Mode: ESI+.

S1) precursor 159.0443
strong (>30%): 103.055 [C8H7+] 131.049 [C9H7O+] 159.044 [C10H7O2+ (precursor)]
medium (5-30%): 53.040 95.050
weak (<5%): 77.039 102.047 104.058 105.045 132.081
Ion formula C10H7O2+; adduct and structure open. CE 27.5.

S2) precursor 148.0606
strong (>30%): 84.045 [C4H6NO+]
medium (5-30%): 56.050 [C3H6N+] 102.055 [C4H8NO2+] 130.050 [C5H8NO3+]
weak (<5%): 85.029 [C4H5O2+]
Putatively glutamic acid (C5H9NO4, [M+H]+): NC(CCC(=O)O)C(=O)O. Compound class: Carboxylic acids and derivatives. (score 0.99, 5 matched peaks). CE 27.5.

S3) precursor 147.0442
strong (>30%): 91.055 [C7H7+] 119.049 [C8H7O+] 147.044 [C9H7O2+ (precursor)]
medium (5-30%): 65.039 [C5H5+]
weak (<5%): 92.058 120.053
Ion formula C9H7O2+; adduct and structure open. CE 27.5.

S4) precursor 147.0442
strong (>30%): 91.055 [C7H7+] 119.049 [C8H7O+] 147.044 [C9H7O2+ (precursor)]
medium (5-30%): 65.039 [C5H5+]
weak (<5%): 92.058
Ion formula C9H7O2+; adduct and structure open. CE 27.5.

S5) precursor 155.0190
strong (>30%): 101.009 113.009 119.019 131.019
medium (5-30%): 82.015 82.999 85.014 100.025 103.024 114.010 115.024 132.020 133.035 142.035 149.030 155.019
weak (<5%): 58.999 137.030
Not annotated. CE 27.5.

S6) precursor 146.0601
strong (>30%): 128.050 [C9H6N+] 146.060 [C9H8NO+ (precursor)]
medium (5-30%): 91.055 [C7H7+] 118.065 [C8H8N+] 119.049 [C8H7O+]
weak (<5%): 53.039 65.040 90.043 103.055 117.058 118.037 129.045
Ion formula C9H8NO+; adduct and structure open. CE 27.5.

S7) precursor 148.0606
strong (>30%): 84.045 [C4H6NO+]
medium (5-30%): 56.050 [C3H6N+] 102.056 [C4H8NO2+] 130.050 [C5H8NO3+]
weak (<5%): 85.029 [C4H5O2+]
[M+H]+ of glutamic acid (C5H9NO4); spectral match. NC(CCC(=O)O)C(=O)O. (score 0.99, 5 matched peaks). CE 27.5.

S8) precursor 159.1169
strong (>30%): 117.070 [C9H9+] 131.086 [C10H11+] 159.117 [C12H15+ (precursor)]
medium (5-30%): 91.055 [C7H7+] 105.070 [C8H9+] 119.086 [C9H11+] 129.070 [C10H9+] 130.078 [C10H10+•] 141.018 144.094 [C11H12+•]
weak (<5%): 67.055 [C5H7+] 79.055 [C6H7+] 81.071 [C6H9+] 113.024 115.055 [C9H7+] 116.063 117.960 157.102
Ion formula C12H15+; adduct and structure open. CE 27.5.

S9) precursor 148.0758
strong (>30%): 65.039 [C5H5+] 79.055 [C6H7+] 91.055 [C7H7+] 93.071 [C7H9+] 103.055 [C8H7+] 120.081 [C8H10N+] 121.029 148.076 [C9H10NO+ (precursor)]
medium (5-30%): 53.040 [C4H5+] 80.050 [C5H6N+] 92.058 95.050 [C6H7O+] 104.050 [C7H6N+] 105.058 [C7H7N+•] 118.066 [C8H8N+] 119.074 [C8H9N+•] 121.040 130.065 [C9H8N+]
Ion formula C9H10NO+; adduct and structure open. CE 27.5.

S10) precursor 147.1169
strong (>30%): 91.055 [C7H7+] 105.070 [C8H9+] 119.086 [C9H11+]
medium (5-30%): 55.055 [C4H7+] 67.055 [C5H7+] 69.071 [C5H9+] 79.055 [C6H7+] 81.071 [C6H9+] 93.071 [C7H9+] 117.070 [C9H9+] 119.050 129.070 147.117 [C11H15+ (precursor)]
weak (<5%): 53.039 65.039 [C5H5+] 103.055 [C8H7+] 123.965 145.101
Ion formula C11H15+; adduct and structure open. CE 27.5.

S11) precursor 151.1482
strong (>30%): 67.055 [C5H7+] 81.071 [C6H9+] 95.086 [C7H11+] 109.102 [C8H13+]
medium (5-30%): 55.055 [C4H7+] 79.055 [C6H7+] 83.050 93.070 [C7H9+] 95.050 105.070 107.086 [C8H11+] 151.148 [C11H19+ (precursor)]
weak (<5%): 65.039 69.071 [C5H9+] 91.055 109.065 123.081 133.101
Ion formula C11H19+; adduct and structure open. CE 27.5.

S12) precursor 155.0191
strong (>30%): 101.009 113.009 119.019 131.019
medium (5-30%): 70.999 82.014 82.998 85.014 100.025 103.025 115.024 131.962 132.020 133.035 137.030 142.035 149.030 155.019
Unassigned. CE 27.5.

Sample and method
Source given for the study: Nyssa sinensis
Acquired on: Q Exactive
Title: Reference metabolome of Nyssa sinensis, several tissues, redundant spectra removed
